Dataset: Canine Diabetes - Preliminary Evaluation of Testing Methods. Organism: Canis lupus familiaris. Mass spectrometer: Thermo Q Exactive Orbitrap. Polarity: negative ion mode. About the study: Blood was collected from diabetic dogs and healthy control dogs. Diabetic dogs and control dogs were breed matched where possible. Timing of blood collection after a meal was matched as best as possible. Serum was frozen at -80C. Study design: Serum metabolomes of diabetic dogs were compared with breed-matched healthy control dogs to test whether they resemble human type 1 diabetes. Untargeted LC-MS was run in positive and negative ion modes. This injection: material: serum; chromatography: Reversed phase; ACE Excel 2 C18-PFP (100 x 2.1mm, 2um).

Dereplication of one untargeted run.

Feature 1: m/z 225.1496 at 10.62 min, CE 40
**Large (>20%)** 225.1499 [C13H21O3- (precursor)]
**Medium (5-20%)** 167.1075 [C10H15O2-], 207.1389 [C13H19O2-]
**Small (<5%)** 57.0336 [C3H5O-], 59.0135 [C2H3O2-], 71.0135 [C3H3O2-], 96.9599, 109.0294 [C6H5O2-], 110.0368 [C6H6O2-•], 111.0453 [C6H7O2-], 113.0968 [C7H13O-], 125.0974 [C8H13O-], 139.1130 [C9H15O-], 145.0658 [C10H9O-], 152.0842 [C9H12O2-•], 209.1179 [C12H17O3-]
-> Ion C13H21O3-, likely [M-H]- of C13H22O3; structure open.

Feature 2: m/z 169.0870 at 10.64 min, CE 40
**Large (>20%)** 71.0498 [C4H7O-], 125.0974 [C8H13O-], 153.0071
**Medium (5-20%)** 169.0881 [C9H13O3- (precursor)]
-> Ion formula C9H13O3-; adduct and structure open.

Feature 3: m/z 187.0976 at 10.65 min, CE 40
**Large (>20%)** 92.0824, 125.0974 [C8H13O-], 143.1078 [C8H15O2-], 187.0987 [C9H15O4- (precursor)]
-> Ion formula C9H15O4-; adduct and structure open. Likely class: Fatty Acyls.

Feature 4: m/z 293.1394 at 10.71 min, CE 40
**Large (>20%)** 115.0402 [C5H7O3-], 162.0690 [C10H10O2-•], 177.0923 [C11H13O2-]
**Medium (5-20%)** 71.0498 [C4H7O-], 163.0761 [C10H11O2-], 176.0847, 216.1151 [C14H16O2-•], 231.1386 [C15H19O2-]
**Small (<5%)** 92.0831, 97.0293 [C5H5O2-], 150.0690
-> Ion formula C16H21O5-; adduct and structure open.

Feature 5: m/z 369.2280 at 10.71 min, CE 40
**Large (>20%)** 125.0973 [C8H13O-], 169.0870 [C9H13O3-], 195.1028 [C11H15O3-]
**Medium (5-20%)** 59.0132 [C2H3O2- acetate or sugar cross-ring ion], 69.0340 [C4H5O-], 151.0768 [C9H11O2-], 151.1132 [C10H15O-], 177.0930 [C11H13O2-], 369.2300 [C20H33O6- (precursor)]
**Small (<5%)** 92.0858, 141.0924 [C8H13O2-], 289.1803 [C18H25O3-]
-> Putatively TXB2 (C20H34O6, [M-H]-): CCCCCC(O)C=CC1OC(O)CC(O)C1CC=CCCCC(=O)O. (Fatty Acyls)

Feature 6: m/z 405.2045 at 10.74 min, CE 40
**Large (>20%)** 169.0872 [C9H13O3-], 195.1021 [C11H15O3-]
**Medium (5-20%)** 92.0824, 307.7794
-> Best structure, with high confidence: TXB2, CCCCCC(O)C=CC1OC(O)CC(O)C1CC=CCCCC(=O)O (C20H34O6, [M+Cl]-).
Structure candidates for C20H34O6 [M+Cl]-, most likely first: TXB2, CCCCCC(O)C=CC1OC(O)CC(O)C1CC=CCCCC(=O)O: 0.96; other: 0.04

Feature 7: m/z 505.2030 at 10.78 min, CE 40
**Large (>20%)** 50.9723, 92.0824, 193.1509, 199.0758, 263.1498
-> No confident match or formula.

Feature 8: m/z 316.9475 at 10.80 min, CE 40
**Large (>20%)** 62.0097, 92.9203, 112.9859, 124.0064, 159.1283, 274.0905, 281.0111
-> Unknown.

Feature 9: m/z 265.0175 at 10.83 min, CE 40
**Large (>20%)** 108.0218 [C6H4O2-•], 185.0607 [C12H9O2-], 265.0177 [C12H9O5S- (precursor)]
**Medium (5-20%)** 79.9569
**Small (<5%)** 157.0663 [C11H9O-]
-> Ion formula C12H9O5S-; adduct and structure open.

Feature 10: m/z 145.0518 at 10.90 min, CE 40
**Large (>20%)** 100.9532, 101.9519, 118.0414 [C6H4N3-], 145.0520 [C7H5N4- (precursor)]
-> Ion C7H5N4-, likely [M-H]- of C7H6N4; structure open.

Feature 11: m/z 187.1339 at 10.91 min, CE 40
**Large (>20%)** 59.0132 [C2H3O2-]
**Medium (5-20%)** 92.0831, 99.9259, 125.0974 [C8H13O-], 166.8499
-> Ion formula C10H19O3-; adduct and structure open.

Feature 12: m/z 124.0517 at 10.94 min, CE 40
**Large (>20%)** 82.0292 [C4H4NO-], 82.0407 [C3H4N3-], 109.9439
-> Ion C5H6N3O-, likely [M-H]- of C5H7N3O; structure open.

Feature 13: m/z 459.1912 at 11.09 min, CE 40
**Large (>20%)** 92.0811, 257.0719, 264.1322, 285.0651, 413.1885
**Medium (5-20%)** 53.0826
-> Unassigned.

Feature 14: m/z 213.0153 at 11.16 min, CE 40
**Large (>20%)** 197.9920, 213.0148 [C7H5N2O6- (precursor)]
**Medium (5-20%)** 92.0816
**Small (<5%)** 65.9981, 80.0137 [C4H2NO-], 92.0880, 142.0151, 152.1457
-> Ion formula probably C7H5N2O6-.

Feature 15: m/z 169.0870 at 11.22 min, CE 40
**Large (>20%)** 71.0498 [C4H7O-], 125.0974 [C8H13O-]
**Medium (5-20%)** 55.0184 [C3H3O-], 69.0341 [C4H5O-], 83.0498 [C5H7O-], 123.0818 [C8H11O-], 169.0873 [C9H13O3- (precursor)]
**Small (<5%)** 80.0266, 92.0853, 95.0500, 153.0070
-> Ion formula C9H13O3-; adduct and structure open. This ion alone may not settle the call.

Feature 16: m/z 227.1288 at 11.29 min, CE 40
**Large (>20%)** 183.1390 [C11H19O2-], 227.1306 [C12H19O4- (precursor)]
**Medium (5-20%)** 102.9889, 130.9838
**Small (<5%)** 73.0588, 78.9591, 169.8647
-> Ion C12H19O4-, likely [M-H]- of C12H20O4; structure open.

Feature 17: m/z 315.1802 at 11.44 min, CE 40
**Large (>20%)** 81.0341 [C5H5O-], 83.0499 [C5H7O-], 187.1343 [C10H19O3-], 315.1833 [C16H27O6- (precursor)]
**Small (<5%)** 52.0192, 101.0605 [C5H9O2-], 145.0514 [C6H9O4-], 191.2476
-> Ion C16H27O6-, likely [M-H]- of C16H28O6; structure open. Likely class: Fatty Acyls.
Structure candidates for C16H28O6 [M-H]-, most likely first: O=C(O)CCCCCCCCCOC(=O)CCCCC(=O)O (in silico): 0.16; other: 0.84

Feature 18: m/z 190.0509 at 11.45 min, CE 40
**Large (>20%)** 91.0548 [C7H7-], 147.0456 [C9H7O2-]
**Medium (5-20%)** 72.9594, 102.9488, 190.0517 [C10H8NO3- (precursor)]
-> Ion formula C10H8NO3-; adduct and structure open.
